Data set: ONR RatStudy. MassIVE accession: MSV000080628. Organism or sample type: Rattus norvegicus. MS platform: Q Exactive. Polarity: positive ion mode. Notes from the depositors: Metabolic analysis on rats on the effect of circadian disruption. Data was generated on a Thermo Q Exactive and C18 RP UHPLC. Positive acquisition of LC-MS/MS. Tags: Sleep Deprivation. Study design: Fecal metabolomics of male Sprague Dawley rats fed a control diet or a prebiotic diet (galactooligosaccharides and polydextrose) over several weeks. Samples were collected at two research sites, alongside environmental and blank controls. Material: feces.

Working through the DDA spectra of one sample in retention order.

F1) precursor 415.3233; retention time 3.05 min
81.0701 -- 70 "C6H9+"; 95.0856 -- 31 "C7H11+"; 107.0856 -- 38 "C8H11+"
109.1013 -- 100 "C8H13+"; 119.0856 -- 24 "C9H11+"; 133.1013 -- 24 "C10H13+"
145.1012 -- 32 "C11H13+"; 147.1170 -- 37 "C11H15+"; 159.1170 -- 33 "C12H15+"
253.1951 -- 25 "C19H25+"; 271.2057 -- 32 "C19H27O+"; 379.3003 -- 36 "C27H39O+ (loss of 2 H2O)"
397.3112 -- 77 "C27H41O2+ (loss of H2O)"; 415.3213 -- 78 "precursor"
Annotation: Composition C27H43O3+; not identified further. Estimated probability 1.00.

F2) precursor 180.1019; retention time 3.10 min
56.9653 -- 5; 97.9914 -- 2; 105.0336 -- 1 "C7H5O+ (loss of C3H9NO)"
110.0965 -- 2 "C7H12N+ (loss of C3H2O2)"; 116.0021 -- 1; 120.0808 -- 9 "C8H10N+ (loss of C2H4O2)"
121.0891 -- 5 "C8H11N+•"; 121.1010 -- 1 "C9H13+ (loss of CHNO2)"; 134.0965 -- 2 "C9H12N+ (loss of CH2O2)"
136.1122 -- 3 "C9H14N+ (loss of CO2)"; 138.0914 -- 13 "C8H12NO+ (loss of C2H2O)"; 139.0951 -- 1
162.0915 -- 4 "C10H12NO+ (loss of H2O)"; 180.1020 -- 100 "precursor"
Annotation: Composition C10H14NO2+; not identified further. Estimated probability 0.99.

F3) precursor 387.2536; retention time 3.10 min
99.0441 -- 23 "C5H7O2+"; 107.0856 -- 22 "C8H11+"; 119.0857 -- 23 "C9H11+"
133.1013 -- 42 "C10H13+"; 147.0804 -- 24 "C10H11O+"; 157.1012 -- 29 "C12H13+"
175.1119 -- 74 "C12H15O+"; 193.1223 -- 60 "C12H17O2+"; 275.1635 -- 25 "C17H23O3+"
315.1946 -- 44 "C20H27O3+ (loss of C4H8O)"; 351.2323 -- 72 "C24H31O2+ (loss of 2 H2O)"; 369.2429 -- 100 "C24H33O3+ (loss of H2O)"
370.2464 -- 28; 387.2539 -- 79 "precursor"
Annotation: Composition C24H35O4+; not identified further. Estimated probability 1.00.

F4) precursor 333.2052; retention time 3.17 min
95.0870 -- 27; 105.0714 -- 35; 107.0870 -- 31
130.0652 -- 34; 133.1012 -- 28 "C10H13+"; 145.1012 -- 31 "C11H13+"
147.1168 -- 30 "C11H15+"; 157.1013 -- 27 "C12H13+"; 251.1794 -- 42 "C19H23+ (loss of CH6O4)"
269.1897 -- 59 "C19H25O+ (loss of CH2O2 + H2O)"; 297.1850 -- 74 "C20H25O2+ (loss of 2 H2O)"; 315.1957 -- 100 "C20H27O3+ (loss of H2O)"
316.1991 -- 25; 333.2058 -- 77 "precursor"
Annotation: Likely formula C20H28O4 ([M+H]+, ion C20H29O4+). Estimated probability 0.74.

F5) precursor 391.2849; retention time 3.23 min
81.0702 -- 15 "C6H9+"; 93.0700 -- 10 "C7H9+"; 95.0856 -- 11 "C7H11+"
104.0706 -- 10; 107.0856 -- 12 "C8H11+"; 145.1012 -- 11 "C11H13+"
149.0235 -- 25 "C8H5O3+"; 159.1170 -- 19 "C12H15+"; 161.1327 -- 11 "C12H17+"
199.1479 -- 13 "C15H19+"; 213.1638 -- 11 "C16H21+"; 355.2636 -- 100 "C24H35O2+ (loss of 2 H2O)"
356.2668 -- 28; 373.2747 -- 23 "C24H37O3+ (loss of H2O)"
Annotation: Composition C24H39O4+; not identified further. Likely class: Steroids and steroid derivatives. Estimated probability 1.00.

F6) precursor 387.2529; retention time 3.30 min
81.0701 -- 54 "C6H9+"; 95.0857 -- 58 "C7H11+"; 107.0857 -- 47 "C8H11+"
109.1013 -- 42 "C8H13+"; 119.0855 -- 40 "C9H11+"; 133.1014 -- 42 "C10H13+"
157.1016 -- 53 "C12H13+"; 229.1591 -- 42 "C16H21O+"; 269.1899 -- 42 "C19H25O+"
275.1635 -- 68 "C17H23O3+"; 315.1943 -- 40 "C20H27O3+ (loss of C4H8O)"; 333.2046 -- 75 "C20H29O4+ (loss of C4H6)"
351.2326 -- 81 "C24H31O2+ (loss of 2 H2O)"; 369.2426 -- 100 "C24H33O3+ (loss of H2O)"
Annotation: Composition C24H35O4+; not identified further. Likely class: Steroids and steroid derivatives. Estimated probability 0.99.

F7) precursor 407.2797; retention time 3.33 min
81.0700 -- 24 "C6H9+"; 95.0855 -- 34 "C7H11+"; 133.1012 -- 25 "C10H13+"
157.1012 -- 24 "C12H13+"; 159.1171 -- 29 "C12H15+"; 180.1019 -- 40
207.1378 -- 24 "C13H19O2+"; 335.2367 -- 39 "C24H31O+ (loss of H8O4)"; 353.2476 -- 100 "C24H33O2+ (loss of 3 H2O)"
354.2505 -- 26; 370.2457 -- 25; 371.2585 -- 73 "C24H35O3+ (loss of 2 H2O)"
388.2554 -- 23; 389.2689 -- 49 "C24H37O4+ (loss of H2O)"
Annotation: Likely formula C24H38O5 ([M+H]+, ion C24H39O5+). Estimated probability 0.91.

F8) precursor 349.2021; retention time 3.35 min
81.0701 -- 30 "C6H9+"; 95.0856 -- 29 "C7H11+"; 109.1013 -- 37 "C8H13+"
145.1012 -- 28 "C11H13+"; 164.1069 -- 33; 166.0863 -- 32
175.1116 -- 38 "C12H15O+"; 180.1019 -- 70; 269.1897 -- 100 "C19H25O+ (loss of CH4O4)"
277.2162 -- 31 "C18H29O2+ (loss of C2O3)"; 285.1846 -- 42 "C19H25O2+ (loss of CH2O2 + H2O)"; 295.2273 -- 27
331.1901 -- 32 "C20H27O4+ (loss of H2O)"; 349.1996 -- 60 "precursor"
Annotation: Composition C20H29O5+; not identified further. Estimated probability 1.00.

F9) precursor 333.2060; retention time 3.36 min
95.0840 -- 17; 105.0683 -- 19; 133.1012 -- 18 "C10H13+"
145.1013 -- 28 "C11H13+"; 157.1013 -- 23 "C12H13+"; 175.1118 -- 39 "C12H15O+"
251.1799 -- 38 "C19H23+ (loss of CH6O4)"; 269.1898 -- 100 "C19H25O+ (loss of CH2O2 + H2O)"; 270.1931 -- 22
297.1848 -- 39 "C20H25O2+ (loss of 2 H2O)"; 303.1951 -- 18 "C19H27O3+ (loss of CH2O)"; 315.1962 -- 63 "C20H27O3+ (loss of H2O)"
316.1993 -- 18; 333.2063 -- 51 "precursor"
Annotation: Composition C20H29O4+; not identified further. Estimated probability 1.00.

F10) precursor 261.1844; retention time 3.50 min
81.0701 -- 18 "C6H9+"; 105.0699 -- 6 "C8H9+"; 107.0855 -- 6 "C8H11+"
121.1011 -- 7 "C9H13+"; 133.1012 -- 16 "C10H13+"; 145.1012 -- 11 "C11H13+"
147.1168 -- 6 "C11H15+"; 159.1169 -- 34 "C12H15+"; 179.1066 -- 5 "C11H15O2+ (loss of C6H10)"
215.1796 -- 100 "C16H23+ (loss of CH2O2)"; 216.1830 -- 20; 225.1640 -- 6 "C17H21+ (loss of 2 H2O)"
243.1744 -- 12 "C17H23O+ (loss of H2O)"; 261.1846 -- 39 "precursor"
Annotation: Likely formula C17H24O2 ([M+H]+, ion C17H25O2+). Estimated probability 0.71.

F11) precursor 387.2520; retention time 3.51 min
101.0598 -- 26 "C5H9O2+"; 107.0855 -- 26 "C8H11+"; 133.1012 -- 59 "C10H13+"
145.1012 -- 44 "C11H13+"; 147.1168 -- 31 "C11H15+"; 151.1119 -- 46 "C10H15O+"
157.1013 -- 27 "C12H13+"; 159.1169 -- 35 "C12H15+"; 333.2219 -- 35 "C24H29O+ (loss of 3 H2O)"
351.2322 -- 77 "C24H31O2+ (loss of 2 H2O)"; 363.1595 -- 28; 369.2428 -- 100 "C24H33O3+ (loss of H2O)"
370.2467 -- 27; 387.2535 -- 84 "precursor"
Annotation: Composition C24H35O4+; not identified further. Estimated probability 1.00.

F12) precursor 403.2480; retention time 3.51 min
93.0700 -- 8 "C7H9+"; 95.0856 -- 6 "C7H11+"; 107.0856 -- 6 "C8H11+"
135.0805 -- 6 "C9H11O+"; 201.1275 -- 6 "C14H17O+"; 255.1381 -- 7 "C17H19O2+"
273.1480 -- 9 "C17H21O3+"; 339.2321 -- 7 "C23H31O2+ (loss of CH2O2 + H2O)"; 349.2167 -- 14 "C24H29O2+ (loss of 3 H2O)"
367.2272 -- 37 "C24H31O3+ (loss of 2 H2O)"; 368.2305 -- 11; 385.2378 -- 38 "C24H33O4+ (loss of H2O)"
386.2411 -- 12; 403.2482 -- 100 "precursor"
Annotation: Composition C24H35O5+; not identified further. Estimated probability 0.99.

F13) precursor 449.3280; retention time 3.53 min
81.0701 -- 75 "C6H9+"; 93.0700 -- 45 "C7H9+"; 95.0856 -- 76 "C7H11+"
107.0856 -- 65 "C8H11+"; 109.1013 -- 100 "C8H13+"; 119.0858 -- 43 "C9H11+"
121.1013 -- 52 "C9H13+"; 133.0648 -- 56 "C9H9O+"; 159.1170 -- 46 "C12H15+"
165.1276 -- 50 "C11H17O+"; 357.2428 -- 70; 395.2956 -- 75 "C27H39O2+ (loss of 3 H2O)"
413.3062 -- 96 "C27H41O3+ (loss of 2 H2O)"; 431.3187 -- 48 "C27H43O4+ (loss of H2O)"
Annotation: Composition C27H45O5+; not identified further. Estimated probability 0.99.

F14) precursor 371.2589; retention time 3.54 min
60.0449 -- 25; 81.0702 -- 29 "C6H9+"; 95.0856 -- 45 "C7H11+"
107.0855 -- 21 "C8H11+"; 145.1013 -- 27 "C11H13+"; 157.1014 -- 23 "C12H13+"
159.1169 -- 28 "C12H15+"; 211.1483 -- 26 "C16H19+"; 261.1480 -- 29 "C16H21O3+"
310.2375 -- 31; 335.2384 -- 36 "C24H31O+ (loss of 2 H2O)"; 353.2479 -- 100 "C24H33O2+ (loss of H2O)"
354.2510 -- 29; 371.2604 -- 77 "precursor"
Annotation: Composition C24H35O3+; not identified further. Estimated probability 1.00.

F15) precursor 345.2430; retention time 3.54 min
147.1168 -- 31 "C11H15+"; 159.1170 -- 47 "C12H15+"; 161.1326 -- 27 "C12H17+"
213.0581 -- 25; 229.1224 -- 67 "C15H17O2+"; 247.1328 -- 59 "C15H19O3+ (loss of C7H14)"
253.1949 -- 70 "C19H25+ (loss of C3H8O3)"; 271.2054 -- 24 "C19H27O+ (loss of C3H6O2)"; 281.2261 -- 23 "C21H29+ (loss of CH2O2 + H2O)"
299.2361 -- 28 "C21H31O+ (loss of CH2O2)"; 327.1263 -- 35; 327.2316 -- 100 "C22H31O2+ (loss of H2O)"
328.2349 -- 25; 345.2425 -- 24 "precursor"
Annotation: Composition C22H33O3+; not identified further. Estimated probability 0.99.

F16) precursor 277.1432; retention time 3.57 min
93.0700 -- 12 "C7H9+"; 165.0912 -- 29 "C10H13O2+"; 189.0910 -- 22 "C12H13O2+ (loss of C4H8O2)"
203.1064 -- 18 "C13H15O2+ (loss of C3H6O2)"; 213.1277 -- 13 "C15H17O+ (loss of CH2O2 + H2O)"; 215.1062 -- 21 "C14H15O2+ (loss of C2H6O2)"
217.1224 -- 21 "C14H17O2+ (loss of C2H4O2)"; 231.1381 -- 100 "C15H19O2+ (loss of CH2O2)"; 232.1415 -- 18
241.1223 -- 35 "C16H17O2+ (loss of 2 H2O)"; 246.1193 -- 13; 259.1327 -- 75 "C16H19O3+ (loss of H2O)"
260.1360 -- 16; 277.1431 -- 33 "precursor"
Annotation: Likely formula C16H20O4 ([M+H]+, ion C16H21O4+). Estimated probability 0.84.
Candidates, with the chance of each: CC1=C(C)C(=O)C(CCC2(C)CCC(=O)O2)=C(C)C1=O as [M+H]+ (0.21); CC(=CCC1=C(C)C(=O)C(C)=C(C)C1=O)CCC(=O)O as [M+H]+ (0.16); Tocopheronic acid, CC1=C(C)C(=O)C(CCC(C)(O)CCC(=O)O)=C(C)C1=O as [M+H-H2O]+ (0.07); other (0.56)

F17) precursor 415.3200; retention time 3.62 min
81.0701 -- 100 "C6H9+"; 93.0700 -- 38 "C7H9+"; 95.0856 -- 68 "C7H11+"
107.0856 -- 48 "C8H11+"; 109.1013 -- 87 "C8H13+"; 121.1013 -- 43 "C9H13+"
133.1011 -- 42 "C10H13+"; 145.1012 -- 40 "C11H13+"; 147.1169 -- 37 "C11H15+"
157.1014 -- 63 "C12H13+"; 159.1170 -- 57 "C12H15+"; 379.3009 -- 68 "C27H39O+ (loss of 2 H2O)"
397.3130 -- 65 "C27H41O2+ (loss of H2O)"; 415.3255 -- 39 "precursor"
Annotation: Level 3: related to the [M+H-H2O]+ ion of cholestan-6-oxo-3,5-diol (LMST01010126), CC(C)CCCC(C)C1CCC2C3CC(=O)C4(O)CC(O)CCC4(C)C3CCC12C, with +O -H2 (+13.9793 Da). That gives C27H43O3+. Treat the relationship as a lead only.

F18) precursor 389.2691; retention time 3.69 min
81.0701 -- 18 "C6H9+"; 95.0856 -- 23 "C7H11+"; 107.0856 -- 17 "C8H11+"
119.0856 -- 17 "C9H11+"; 126.0220 -- 22; 157.1013 -- 18 "C12H13+"
159.1170 -- 19 "C12H15+"; 211.1481 -- 24 "C16H19+"; 335.2368 -- 41 "C24H31O+ (loss of 3 H2O)"
353.2477 -- 100 "C24H33O2+ (loss of 2 H2O)"; 354.2518 -- 28; 371.2584 -- 75 "C24H35O3+ (loss of H2O)"
372.2625 -- 23; 389.2700 -- 26 "precursor"
Annotation: Composition C24H37O4+; not identified further. Likely class: Steroids and steroid derivatives. Estimated probability 1.00.

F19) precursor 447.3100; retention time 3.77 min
81.0702 -- 77 "C6H9+"; 93.0699 -- 48 "C7H9+"; 95.0856 -- 90 "C7H11+"
107.0856 -- 68 "C8H11+"; 109.1012 -- 77 "C8H13+"; 119.0857 -- 46 "C9H11+"
121.1012 -- 58 "C9H13+"; 133.1012 -- 61 "C10H13+"; 145.1013 -- 65 "C11H13+"
147.1170 -- 56 "C11H15+"; 159.1172 -- 58 "C12H15+"; 393.2773 -- 45 "C27H37O2+ (loss of 3 H2O)"
411.2881 -- 92 "C27H39O3+ (loss of 2 H2O)"; 429.3015 -- 100 "C27H41O4+ (loss of H2O)"
Annotation: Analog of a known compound (CC(CCC(=O)O)C1CCC2C3CC(=O)C4CC(O)CCC4(C)C3CCC12C); mass difference +56.0262, +C3H4O. So [M+H]+ of C27H42O5. The link is tentative.

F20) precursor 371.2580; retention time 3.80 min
81.0701 -- 28 "C6H9+"; 95.0856 -- 74 "C7H11+"; 107.0856 -- 25 "C8H11+"
121.1012 -- 39 "C9H13+"; 157.1014 -- 30 "C12H13+"; 159.1169 -- 35 "C12H15+"
229.1951 -- 25 "C17H25+"; 275.2004 -- 100 "C18H27O2+ (loss of C6H8O)"; 276.2039 -- 29
335.2380 -- 26 "C24H31O+ (loss of 2 H2O)"; 349.0964 -- 48; 353.2479 -- 87 "C24H33O2+ (loss of H2O)"
354.2511 -- 24; 371.2582 -- 75 "precursor"
Annotation: Composition C24H35O3+; not identified further. Likely class: Steroids and steroid derivatives. Estimated probability 1.00.

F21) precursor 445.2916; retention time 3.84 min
81.0701 -- 84 "C6H9+"; 93.0699 -- 67 "C7H9+"; 95.0856 -- 100 "C7H11+"
107.0855 -- 73 "C8H11+"; 109.1012 -- 81 "C8H13+"; 119.0856 -- 61 "C9H11+"
121.1011 -- 65 "C9H13+"; 133.1013 -- 54 "C10H13+"; 145.1014 -- 61 "C11H13+"
147.1167 -- 52 "C11H15+"; 159.1169 -- 56 "C12H15+"; 171.1165 -- 49 "C13H15+"
409.2688 -- 74; 427.2758 -- 79
Annotation: Composition C27H41O5+; not identified further. Estimated probability 0.99.

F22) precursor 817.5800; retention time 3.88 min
81.0701 -- 7 "C6H9+"; 133.1012 -- 5 "C10H13+"; 145.1013 -- 6 "C11H13+"
147.1169 -- 7 "C11H15+"; 159.1170 -- 17 "C12H15+"; 161.1327 -- 14 "C12H17+"
173.1324 -- 7 "C13H17+"; 199.1480 -- 6 "C15H19+"; 213.1640 -- 5 "C16H21+"
337.2523 -- 12 "C24H33O+"; 355.2636 -- 100 "C24H35O2+"; 356.2669 -- 22
373.2740 -- 65 "C24H37O3+"; 374.2773 -- 15
Annotation: Best ion formula, uncertain: C48H81O10+. Estimated probability 0.72.
Candidates for C24H40O5 [2M+H]+, with the chance of each: cholic acid, CC(CCC(=O)O)C1CCC2C3C(O)CC4CC(O)CCC4(C)C3CC(O)C12C (0.30); other (0.70)

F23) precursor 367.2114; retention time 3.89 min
107.0856 -- 87 "C8H11+"; 121.1013 -- 25 "C9H13+"; 147.1169 -- 29 "C11H15+"
149.0962 -- 96 "C10H13O+"; 167.1068 -- 100 "C10H15O2+"; 189.1640 -- 20 "C14H21+"
285.1852 -- 38 "C19H25O2+ (loss of CH6O4)"; 287.1996 -- 19 "C19H27O2+ (loss of CH4O4)"; 297.2201 -- 31
303.1966 -- 40 "C19H27O3+ (loss of CH2O2 + H2O)"; 315.2311 -- 80; 333.2048 -- 19
333.2425 -- 78; 367.2090 -- 42 "precursor"
Annotation: Composition C20H31O6+; not identified further. This ion alone may not settle the call. Estimated probability 0.92.

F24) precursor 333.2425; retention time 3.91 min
81.0701 -- 63 "C6H9+"; 95.0856 -- 66 "C7H11+"; 105.0700 -- 35 "C8H9+"
107.0856 -- 55 "C8H11+"; 109.1012 -- 51 "C8H13+"; 133.1012 -- 40 "C10H13+"
147.1168 -- 93 "C11H15+"; 159.1169 -- 37 "C12H15+"; 269.1900 -- 38 "C19H25O+ (loss of C2H8O2)"
279.2318 -- 52 "C18H31O2+ (loss of C3H2O)"; 287.2001 -- 50 "C19H27O2+ (loss of C2H6O)"; 297.2183 -- 50
315.2318 -- 79 "C21H31O2+ (loss of H2O)"; 333.2426 -- 100 "precursor"
Annotation: Composition C21H33O3+; not identified further. Estimated probability 1.00.

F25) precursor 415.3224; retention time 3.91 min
81.0701 -- 51 "C6H9+"; 95.0856 -- 52 "C7H11+"; 107.0856 -- 43 "C8H11+"
109.1012 -- 71 "C8H13+"; 121.1012 -- 38 "C9H13+"; 133.1012 -- 35 "C10H13+"
135.1169 -- 34 "C10H15+"; 145.1013 -- 40 "C11H13+"; 147.1169 -- 45 "C11H15+"
159.1169 -- 42 "C12H15+"; 375.2133 -- 43; 379.3010 -- 69 "C27H39O+ (loss of 2 H2O)"
397.3130 -- 82 "C27H41O2+ (loss of H2O)"; 415.3225 -- 100 "precursor"
Annotation: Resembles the [M+H-H2O]+ spectrum of cholestan-6-oxo-3,5-diol (LMST01010126) (CC(C)CCCC(C)C1CCC2C3CC(=O)C4(O)CC(O)CCC4(C)C3CCC12C, m/z 401.3414); the precursor differs by +O -H2. That gives C27H43O3+. Probably CH2 oxidized to a carbonyl; the site is not known. The formula is firmer than the structure.

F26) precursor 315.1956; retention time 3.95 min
81.0701 -- 9 "C6H9+"; 95.0856 -- 10 "C7H11+"; 175.1118 -- 12 "C12H15O+"
189.1274 -- 7 "C13H17O+"; 195.1169 -- 29 "C15H15+"; 209.1328 -- 8 "C16H17+"
213.1275 -- 9 "C15H17O+"; 251.1794 -- 56 "C19H23+ (loss of CH2O2 + H2O)"; 252.1827 -- 13
269.1897 -- 100 "C19H25O+ (loss of CH2O2)"; 270.1931 -- 24; 279.2312 -- 7
297.1843 -- 11 "C20H25O2+ (loss of H2O)"; 315.1954 -- 15 "precursor"
Annotation: Composition C20H27O3+; not identified further. Likely class: Prenol lipids. Estimated probability 1.00.

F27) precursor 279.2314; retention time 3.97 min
67.0546 -- 72 "C5H7+"; 69.0703 -- 21 "C5H9+"; 81.0701 -- 100 "C6H9+"
93.0699 -- 26 "C7H9+"; 95.0856 -- 82 "C7H11+"; 107.0856 -- 20 "C8H11+"
109.1013 -- 44 "C8H13+"; 121.1012 -- 23 "C9H13+"; 123.1169 -- 24 "C9H15+"
135.1169 -- 20 "C10H15+"; 137.1326 -- 19 "C10H17+"; 149.0235 -- 58
165.0912 -- 46 "C10H13O2+"; 279.2315 -- 86 "precursor"
Annotation: Composition C18H31O2+; not identified further. Estimated probability 1.00.

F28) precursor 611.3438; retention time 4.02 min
83.0856 -- 6 "C6H11+"; 126.0912 -- 9 "C7H12NO+"; 180.1019 -- 100 "C10H14NO2+"
181.1051 -- 9; 301.1537 -- 12 "C17H21N2O3+"; 303.1699 -- 6 "C17H23N2O3+"
319.1646 -- 17 "C17H23N2O4+"; 343.1656 -- 51 "C19H23N2O4+"; 344.1706 -- 13
361.1758 -- 21 "C19H25N2O5+"; 468.2495 -- 23 "C26H34N3O5+"; 469.2515 -- 6
486.2595 -- 34 "C26H36N3O6+"; 487.2631 -- 9
Annotation: Likely formula C33H46N4O7 ([M+H]+, ion C33H47N4O7+). Likely class: Tetrapyrroles and derivatives. Estimated probability 0.97.

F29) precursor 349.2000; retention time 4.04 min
81.0702 -- 26 "C6H9+"; 95.0856 -- 27 "C7H11+"; 109.1013 -- 26 "C8H13+"
121.1012 -- 25 "C9H13+"; 135.0805 -- 26 "C9H11O+"; 151.0754 -- 35 "C9H11O2+"
215.1433 -- 25 "C15H19O+"; 251.1791 -- 25 "C19H23+ (loss of CH6O5)"; 269.1898 -- 60 "C19H25O+ (loss of CH4O4)"
285.1846 -- 58 "C19H25O2+ (loss of CH2O2 + H2O)"; 303.1954 -- 44 "C19H27O3+ (loss of CH2O2)"; 315.1950 -- 47
331.1903 -- 86 "C20H27O4+ (loss of H2O)"; 349.1997 -- 100 "precursor"
Annotation: Composition C20H29O5+; not identified further. Estimated probability 0.99.

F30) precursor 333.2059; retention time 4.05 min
81.0701 -- 13 "C6H9+"; 95.0855 -- 13 "C7H11+"; 107.0856 -- 10 "C8H11+"
109.1012 -- 15 "C8H13+"; 121.1012 -- 9 "C9H13+"; 147.0805 -- 77 "C10H11O+"
148.0840 -- 8; 269.1896 -- 20 "C19H25O+ (loss of CH2O2 + H2O)"; 279.2334 -- 10
287.2002 -- 17 "C19H27O2+ (loss of CH2O2)"; 315.1955 -- 100 "C20H27O3+ (loss of H2O)"; 315.2308 -- 8
316.1988 -- 26; 333.2048 -- 67 "precursor"
Annotation: Likely formula C20H28O4 ([M+H]+, ion C20H29O4+). Estimated probability 0.99.
Candidates for C20H28O4 [M+H]+, with the chance of each: C=C1C(=O)C23CCC4C(C)(C(=O)O)CCCC4(C)C2CCC1(O)C3 (0.12); CC(C)(O)c1ccc2c(c1)C(O)CC1C(C)(C(=O)O)CCCC21C (0.08); 9-Hydroxy-15-oxokaur-16-en-19-oic acid, C=C1C(=O)C23CCC4C(C)(C(=O)O)CCCC4(C)C2(O)CCC1C3 (0.07); C=C1C(=O)C23CCC4C(C)(C(=O)O)CCCC4(C)C2C(O)CC1C3 (0.04); CC1(C(=O)O)CCCC2(C)C3CCC4(O)CC3(C=C4C=O)CCC12 (0.03); other (0.66)

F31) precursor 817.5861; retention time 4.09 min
145.1012 -- 4 "C11H13+"; 147.1169 -- 5 "C11H15+"; 159.1174 -- 5 "C12H15+"
161.1326 -- 5 "C12H17+"; 180.1021 -- 4; 199.1484 -- 4 "C15H19+"
213.1642 -- 5 "C16H21+"; 261.1849 -- 4 "C17H25O2+"; 337.2531 -- 7 "C24H33O+"
355.2635 -- 100 "C24H35O2+"; 356.2670 -- 21; 373.2741 -- 43 "C24H37O3+"
374.2777 -- 10; 485.2894 -- 6 "C29H41O6+"
Annotation: Composition C48H81O10+; not identified further. Estimated probability 1.00.
Candidates for C24H40O5 [2M+H]+, with the chance of each: cholic acid, CC(CCC(=O)O)C1CCC2C3C(O)CC4CC(O)CCC4(C)C3CC(O)C12C (0.30); other (0.70)

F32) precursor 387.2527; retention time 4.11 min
81.0701 -- 15 "C6H9+"; 95.0855 -- 19 "C7H11+"; 107.0855 -- 15 "C8H11+"
119.0856 -- 20 "C9H11+"; 121.1012 -- 13 "C9H13+"; 133.1013 -- 20 "C10H13+"
159.1171 -- 12 "C12H15+"; 175.1118 -- 14 "C12H15O+"; 287.2005 -- 15 "C19H27O2+"
351.2322 -- 57 "C24H31O2+ (loss of 2 H2O)"; 352.2355 -- 16; 369.2427 -- 84 "C24H33O3+ (loss of H2O)"
370.2465 -- 23; 387.2532 -- 100 "precursor"
Annotation: Composition C24H35O4+; not identified further. Estimated probability 0.99.

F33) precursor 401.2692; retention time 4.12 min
81.0701 -- 82 "C6H9+"; 95.0855 -- 82 "C7H11+"; 107.0856 -- 91 "C8H11+"
109.1013 -- 60 "C8H13+"; 119.0857 -- 66 "C9H11+"; 121.1013 -- 95 "C9H13+"
133.1014 -- 58 "C10H13+"; 135.1169 -- 80 "C10H15+"; 147.1170 -- 74 "C11H15+"
159.1171 -- 72 "C12H15+"; 161.1327 -- 61 "C12H17+"; 365.2484 -- 60 "C25H33O2+ (loss of 2 H2O)"
383.2578 -- 100 "C25H35O3+ (loss of H2O)"; 401.2715 -- 81 "precursor"
Annotation: Composition C25H37O4+; not identified further. Estimated probability 0.99.
